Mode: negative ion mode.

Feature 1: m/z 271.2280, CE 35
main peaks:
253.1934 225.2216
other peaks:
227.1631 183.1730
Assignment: The ion is C16H31O3-. Likely class: Fatty Acyls. RT 91.5 min.

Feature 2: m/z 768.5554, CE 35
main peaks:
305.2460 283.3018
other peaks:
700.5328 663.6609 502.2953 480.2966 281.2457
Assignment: The ion is C43H79NO8P-. Likely class: Glycerophospholipids. RT 96.2 min.

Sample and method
Listed for the study as a whole: food metagenome, blank sample
Mass spectrometer: LTQ-FT (Thermo Fisher Scientific)
Sample metadata: food: Cheeses (processed); organism: food metagenome
Data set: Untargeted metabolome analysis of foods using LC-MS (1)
